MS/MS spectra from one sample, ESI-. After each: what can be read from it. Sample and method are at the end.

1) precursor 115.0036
strong (>30%): 71.014 [C3H3O2- (loss of CO2)] 99.926 115.003 [precursor]
medium (5-30%): 67.980
C4H3O4-; most likely C4H4O4 as [M-H]-. No structure assigned. (p = 0.97). It comes off at 6.5 min. Energy setting: 10.
Ranked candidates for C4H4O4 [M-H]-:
  Fumaric acid, O=C(O)C=CC(=O)O (0.41)
  2-methyl-3-oxooxirane-2-carboxylic acid, CC1(C(=O)O)OC1=O (0.05)
  3-hydroxy-4-oxobut-2-enoic acid, O=CC(O)=CC(=O)O (0.05)
  something else (0.49)

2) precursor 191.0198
strong (>30%): 85.030 [C4H5O2- (loss of C2H2O5)] 87.009 [C3H3O3- (loss of C3H4O4)] 87.983 111.009 [C5H3O3- (loss of CH4O4)] 131.972
medium (5-30%): 59.014 [C2H3O2- (loss of C4H4O5)] 92.960 175.962 191.021 [precursor]
Ion formula C6H7O7-; adduct and structure open. (p = 1.00). It comes off at 6.5 min. Energy setting: 30.

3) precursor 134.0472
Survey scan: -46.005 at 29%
strong (>30%): 134.047 [precursor]
weak (<5%): 66.010 107.024 107.037 [C4H3N4- (loss of HCN)] 110.109 116.007
Ion formula C5H4N5-; adduct and structure open. (p = 1.00). It comes off at 6.6 min. Energy setting: 10.

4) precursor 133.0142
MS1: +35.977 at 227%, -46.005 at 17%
strong (>30%): 71.014 [C3H3O2- (loss of CH2O3)] 115.004 [C4H3O4- (loss of H2O)] 133.014 [precursor]
medium (5-30%): 72.993 [C2HO3- (loss of C2H4O2)] 89.024 [C3H5O3- (loss of CO2)] 115.921
weak (<5%): 97.932
Ion formula C4H5O5-; adduct and structure open. (p = 1.00). It comes off at 6.6 min. Energy setting: 40.

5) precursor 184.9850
strong (>30%): 78.959 [O3P- (loss of C3H6O4)] 96.970 [H2O4P- (loss of C3H4O3)]
medium (5-30%): 140.965 184.985 [precursor]
C3H6O7P-; most likely C3H7O7P as [M-H]-. No structure assigned. (p = 0.99). It comes off at 6.6 min. Energy setting: 50.
Ranked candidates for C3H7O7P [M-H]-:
  3-phosphoglyceric acid, O=C(O)C(O)COP(=O)(O)O (0.30)
  2-phosphoglyceric acid, O=C(O)C(CO)OP(=O)(O)O (0.25)
  phosphono 2,3-dihydroxypropanoate, O=C(OP(=O)(O)O)C(O)CO (0.07)
  something else (0.38)

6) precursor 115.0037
strong (>30%): 71.014 [C3H3O2- (loss of CO2)] 99.926 115.004 [precursor]
medium (5-30%): 84.939
C4H3O4-; most likely C4H4O4 as [M-H]-. No structure assigned. (p = 0.98). It comes off at 6.6 min. Energy setting: 10.
Ranked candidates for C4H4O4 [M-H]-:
  Fumaric acid, O=C(O)C=CC(=O)O (0.41)
  2-methyl-3-oxooxirane-2-carboxylic acid, CC1(C(=O)O)OC1=O (0.05)
  3-hydroxy-4-oxobut-2-enoic acid, O=CC(O)=CC(=O)O (0.05)
  something else (0.49)

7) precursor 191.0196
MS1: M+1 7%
strong (>30%): 87.009 [C3H3O3- (loss of C3H4O4)] 111.009 [C5H3O3- (loss of CH4O4)]
medium (5-30%): 57.035 [C3H5O- (loss of C3H2O6)] 85.030 [C4H5O2- (loss of C2H2O5)] 129.019 [C5H5O4- (loss of CH2O3)] 191.020 [precursor]
weak (<5%): 67.019 [C4H3O- (loss of C2H4O6)] 130.999 [C4H3O5- from *C(O)(CC(=O)O)C(=O)O] 154.999 173.009 [C6H5O6- (loss of H2O)]
C6H8O7, seen as [M-H]-. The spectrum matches Citric acid, O=C(O)CC(O)(CC(=O)O)C(=O)O (MSI level 2). It comes off at 6.6 min. Energy setting: 30.

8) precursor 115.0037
strong (>30%): 71.014 [C3H3O2- (loss of CO2)] 97.932 99.926 115.004 [precursor]
medium (5-30%): 84.939
C4H3O4-; most likely C4H4O4 as [M-H]-. No structure assigned. (p = 0.98). It comes off at 6.7 min. Energy setting: 10.
Ranked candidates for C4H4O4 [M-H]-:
  Fumaric acid, O=C(O)C=CC(=O)O (0.48)
  2-methyl-3-oxooxirane-2-carboxylic acid, CC1(C(=O)O)OC1=O (0.07)
  3-hydroxy-4-oxobut-2-enoic acid, O=CC(O)=CC(=O)O (0.06)
  something else (0.39)

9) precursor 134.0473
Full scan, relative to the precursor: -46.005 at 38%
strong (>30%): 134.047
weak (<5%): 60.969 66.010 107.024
Ion formula C5H4N5-; adduct and structure open. (p = 1.00). It comes off at 6.7 min. Energy setting: 10.

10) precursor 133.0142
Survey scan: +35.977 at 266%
strong (>30%): 71.014 [C3H3O2- (loss of CH2O3)] 115.004 [C4H3O4- (loss of H2O)] 133.015 [precursor]
medium (5-30%): 59.014 [C2H3O2- (loss of C2H2O3)] 72.993 [C2HO3- (loss of C2H4O2)] 97.932 115.921
weak (<5%): 66.010 77.915
Ion formula C4H5O5-; adduct and structure open. (p = 1.00). It comes off at 6.7 min. Energy setting: 40.

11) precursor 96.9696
strong (>30%): 78.959 [O3P- (loss of H2O)] 96.970 [precursor]
weak (<5%): 94.927
Ion formula H2O4P-; adduct and structure open. May be an in-source fragment. (p = 0.96). It comes off at 6.8 min. Energy setting: 30.

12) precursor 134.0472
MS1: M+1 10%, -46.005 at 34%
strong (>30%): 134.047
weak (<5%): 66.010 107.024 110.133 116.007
Ion formula C5H4N5-; adduct and structure open. (p = 1.00). It comes off at 6.8 min. Energy setting: 10.

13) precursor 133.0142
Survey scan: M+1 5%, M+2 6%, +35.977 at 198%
strong (>30%): 71.014 [C3H3O2- (loss of CH2O3)] 115.004 [C4H3O4- (loss of H2O)] 133.015 [precursor]
medium (5-30%): 72.993 [C2HO3- (loss of C2H4O2)] 89.025 [C3H5O3- (loss of CO2)] 100.934 115.921
weak (<5%): 97.931
Ion formula C4H5O5-; adduct and structure open. (p = 1.00). It comes off at 6.8 min. Energy setting: 40.

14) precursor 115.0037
strong (>30%): 71.014 [C3H3O2- (loss of CO2)] 97.931 99.926 115.004 [precursor]
C4H3O4-; most likely C4H4O4 as [M-H]-. No structure assigned. (p = 0.95). It comes off at 6.9 min. Energy setting: 10.
Ranked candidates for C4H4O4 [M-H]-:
  Fumaric acid, O=C(O)C=CC(=O)O (0.29)
  2-formyl-3-hydroxyprop-2-enoic acid, O=CC(=CO)C(=O)O (0.06)
  3-hydroxy-4-oxobut-2-enoic acid, O=CC(O)=CC(=O)O (0.04)
  2-methylidenepropanedioic acid, C=C(C(=O)O)C(=O)O (0.03)
  something else (0.58)

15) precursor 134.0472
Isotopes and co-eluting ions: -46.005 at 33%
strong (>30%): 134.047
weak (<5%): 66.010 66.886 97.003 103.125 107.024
Ion formula C5H4N5-; adduct and structure open. (p = 0.99). It comes off at 6.9 min. Energy setting: 10.

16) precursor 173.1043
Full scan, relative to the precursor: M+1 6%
strong (>30%): 131.083 [C5H11N2O2- (loss of CH2N2)]
medium (5-30%): 154.948 173.104 [precursor]
weak (<5%): 114.056 156.078 [C6H10N3O2- (loss of NH3)]
[M-H]- of C6H14N4O2: Arginine, NC(N)=NCCCC(N)C(=O)O. Class: Carboxylic acids and derivatives. (p = 0.91). It comes off at 6.9 min. Energy setting: 40.
Ranked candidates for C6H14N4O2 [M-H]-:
  Arginine, NC(N)=NCCCC(N)C(=O)O (0.91)
  something else (0.09)

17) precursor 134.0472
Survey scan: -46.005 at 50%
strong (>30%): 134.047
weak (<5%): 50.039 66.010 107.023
Ion formula C5H4N5-; adduct and structure open. (p = 1.00). It comes off at 7.0 min. Energy setting: 10.

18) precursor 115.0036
strong (>30%): 71.014 [C3H3O2- (loss of CO2)] 97.932 99.926 115.004 [precursor]
C4H3O4-; most likely C4H4O4 as [M-H]-. No structure assigned. (p = 0.95). It comes off at 7.1 min. Energy setting: 10.
Ranked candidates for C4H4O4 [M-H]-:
  Fumaric acid, O=C(O)C=CC(=O)O (0.29)
  2-formyl-3-hydroxyprop-2-enoic acid, O=CC(=CO)C(=O)O (0.06)
  3-hydroxy-4-oxobut-2-enoic acid, O=CC(O)=CC(=O)O (0.04)
  2-methylidenepropanedioic acid, C=C(C(=O)O)C(=O)O (0.03)
  something else (0.58)

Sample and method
Instrument: Thermo Orbitrap Exploris 120
This injection: run type: pooled QC; chromatography: HILIC; Atlantis Premier BEH Z-HILIC Column (2.1 × 100 mm, 1.7 μm); material: Colon
Project: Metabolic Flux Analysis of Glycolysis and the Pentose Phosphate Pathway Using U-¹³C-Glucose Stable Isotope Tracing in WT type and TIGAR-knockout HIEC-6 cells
